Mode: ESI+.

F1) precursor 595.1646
541.1332	345	C27H25O12+ (loss of 3 H2O)
523.1219	284
511.1223	227
499.1228	231	C25H23O11+ (loss of C2H8O4)
481.1112	396
457.1122	999	C23H21O10+
439.1011	527
427.1015	660	C22H19O9+
421.0905	468
409.0909	680
403.0800	276
391.0803	286
379.0806	740
355.0796	396
349.0706	218
337.0697	456
325.0699	731
295.0586	212
-> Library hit: Vicenin 2; C27H30O15; [M+H]+; O=c1cc(-c2ccc(O)cc2)oc2c(C3OC(CO)C(O)C(O)C3O)c(O)c(C3OC(CO)C(O)C(O)C3O)c(O)c12. Eluted at 229 s.

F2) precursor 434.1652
273.0605	71	C11H13O8+
253.1054	39
217.0853	41	C13H13O3+
209.1522	42
201.0539	98	C12H9O3+
163.0600	140	C6H11O5+
147.0287	138	C5H7O5+
145.0494	655	C6H9O4+
129.0182	999	C5H5O4+
127.0389	371	C6H7O3+
119.0339	38
111.0079	236	C5H3O3+
101.0235	73	C4H5O3+
97.0287	408	C5H5O2+
91.0546	858	C7H7+
85.0288	481	C4H5O2+
-> C18H28NO11+; most likely C18H24O11 as [M+NH4]+. No structure assigned. Class: Organooxygen compounds. Eluted at 236 s.
Ranked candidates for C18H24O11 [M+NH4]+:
  O=C(O)C1(O)COC(OCC2OC(OCc3ccccc3)C(O)C(O)C2O)C1O (in silico): 12%
  not listed: 88%

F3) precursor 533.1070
533.1066	283	precursor
523.2819	61
515.0978	76	C28H19O10+ (loss of H2O)
484.6591	71
418.7112	60
407.0757	570	C22H15O8+
337.2255	94
337.1926	97
287.0546	999	C15H11O6+
247.0600	763	C13H11O5+
-> Tentative composition C28H21O11+. Eluted at 237 s.

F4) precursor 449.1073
449.1075	282	precursor
431.0967	162	C21H19O10+ (loss of H2O)
413.0857	107
329.0654	170	C17H13O7+
303.0505	104	C15H11O7+
287.0537	122
165.0952	65
164.0914	157
148.0682	177
147.0649	398	C6H11O4+
145.0493	138	C6H9O4+
130.0578	319
129.0544	781	C6H9O3+
127.0387	73	C6H7O3+
86.0321	205
85.0287	999	C4H5O2+
72.0530	97
71.0496	397	C4H7O+
-> Composition C21H21O11+; not identified further. Eluted at 256 s.

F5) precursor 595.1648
449.1069	80
303.0493	999	C15H11O7+
129.0544	57	C6H9O3+
85.0288	166	C4H5O2+
71.0497	116	C4H7O+
-> Neutral formula C27H30O15 ([M+H]+); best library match Quercetin-3,7-O-alpha-L-dirhamnopyranoside, SMILES CC1OC(Oc2cc(O)c3c(=O)c(OC4OC(C)C(O)C(O)C4O)c(-c4ccc(O)c(O)c4)oc3c2)C(O)C(O)C1O. Regioisomers cannot be ruled out by MS2. Eluted at 253 s.

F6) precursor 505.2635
211.1689	92	C13H23O2+
193.1584	125	C13H21O+
175.1478	999	C13H19+
133.1010	171	C10H13+
133.0493	121	C5H9O4+
119.0855	155	C9H11+
115.0390	133	C5H7O3+
97.0286	54	C5H5O2+
87.0443	53	C4H7O2+
85.0288	33
69.0341	33
-> Composition C24H41O11+; not identified further. Eluted at 258 s.

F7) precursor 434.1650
273.0603	69	C11H13O8+
253.1060	58
217.0859	49	C13H13O3+
201.0542	88	C12H9O3+
163.0600	158	C6H11O5+
147.0285	131	C5H7O5+
145.0493	591	C6H9O4+
129.0181	999	C5H5O4+
127.0389	368	C6H7O3+
119.0339	37
115.0391	47	C5H7O3+
111.0077	200	C5H3O3+
109.0285	37	C6H5O2+
101.0234	84	C4H5O3+
97.0287	407	C5H5O2+
91.0546	809	C7H7+
85.0288	504	C4H5O2+
73.0289	45	C3H5O2+
-> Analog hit: Benzyl gentiobioside | OCC1OC(OCC2OC(OCc3ccccc3)C(O)C(O)C2O)C(O)C(O)C1O | [M+NH4]+ | delta -16.0313 | -CH4. 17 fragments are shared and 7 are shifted. Formula C18H24O11, [M+NH4]+. The formula is firmer than the structure. Eluted at 238 s.

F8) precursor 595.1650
449.1067	65
303.0491	999
287.0540	32
129.0545	68	C6H9O3+
85.0288	170	C4H5O2+
71.0497	150	C4H7O+
-> Level 2: Quercetin-3,7-O-alpha-L-dirhamnopyranoside | C27H30O15 | [M+H]+ | CC1OC(Oc2cc(O)c3c(=O)c(OC4OC(C)C(O)C(O)C4O)c(-c4ccc(O)c(O)c4)oc3c2)C(O)C(O)C1O No standard was run, so an isomer is possible. Eluted at 251 s.

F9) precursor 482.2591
337.2333	58
315.1803	74	C16H27O6+
297.1685	55
295.1018	52	C11H19O9+
177.1263	51
165.1274	95	C11H17O+
163.0596	52	C6H11O5+
153.1270	999	C10H17O+
145.0491	136	C6H9O4+
135.1162	227	C10H15+
133.0493	410	C5H9O4+
127.0389	68	C6H7O3+
115.0389	350	C5H7O3+
107.0856	60	C8H11+
97.0285	137	C5H5O2+
93.0702	81	C7H9+
87.0444	76	C4H7O2+
85.0288	123	C4H5O2+
-> C21H40NO11+; most likely C21H36O11 as [M+NH4]+. No structure assigned. Eluted at 256 s.
Ranked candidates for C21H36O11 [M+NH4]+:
  C=CC1(C)CCC(C(C)(C)OC2OC(COC3OCC(O)(CO)C3O)C(O)C(O)C2O)O1: 13%
  CC1(C)C2CCC(O)(COC3OC(COC4OCC(O)(CO)C4O)C(O)C(O)C3O)C1C2: 4%
  CC1(C)OC2(C)CCC1CC2OC1OC(COC2OCC(O)(CO)C2O)C(O)C(O)C1O: 4%
  Linalool oxide D 3-[apiosyl-(1->6)-glucoside], C=CC1(C)CCC(OC2OC(COC3OCC(O)(CO)C3O)C(O)C(O)C2O)C(C)(C)O1: 4%
  not listed: 75%

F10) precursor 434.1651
273.0588	89
255.0493	39
235.0959	42	C13H15O4+
201.0538	105	C12H9O3+
163.0597	174	C6H11O5+
161.0440	34
147.0285	130	C5H7O5+
145.0492	605	C6H9O4+
129.0181	999	C5H5O4+
127.0389	433	C6H7O3+
119.0338	32
115.0388	66	C5H7O3+
111.0078	177	C5H3O3+
101.0235	50	C4H5O3+
97.0287	353	C5H5O2+
91.0546	753	C7H7+
85.0288	543	C4H5O2+
73.0289	47	C3H5O2+
-> C18H28NO11+; most likely C18H24O11 as [M+NH4]+. No structure assigned. Eluted at 240 s.
Ranked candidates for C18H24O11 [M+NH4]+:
  O=C(O)C1(O)COC(OCC2OC(OCc3ccccc3)C(O)C(O)C2O)C1O (in silico): 12%
  not listed: 88%

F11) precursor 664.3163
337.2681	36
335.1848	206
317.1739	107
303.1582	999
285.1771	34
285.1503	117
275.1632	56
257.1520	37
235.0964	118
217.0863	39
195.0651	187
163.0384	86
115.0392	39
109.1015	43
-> No annotation. Eluted at 254 s.

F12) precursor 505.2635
505.2594	70	precursor
211.1685	73	C13H23O2+
193.1588	124	C13H21O+
175.1479	999	C13H19+
133.1007	165	C10H13+
133.0495	148	C5H9O4+
119.0855	175	C9H11+
115.0389	135	C5H7O3+
97.0287	62	C5H5O2+
95.0856	40	C7H11+
87.0445	34
85.0287	32
69.0340	47	C4H5O+
-> Composition C24H41O11+; not identified further. Eluted at 260 s.

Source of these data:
Organism: Cinnamomum verum
Instrument: Orbitrap Fusion
This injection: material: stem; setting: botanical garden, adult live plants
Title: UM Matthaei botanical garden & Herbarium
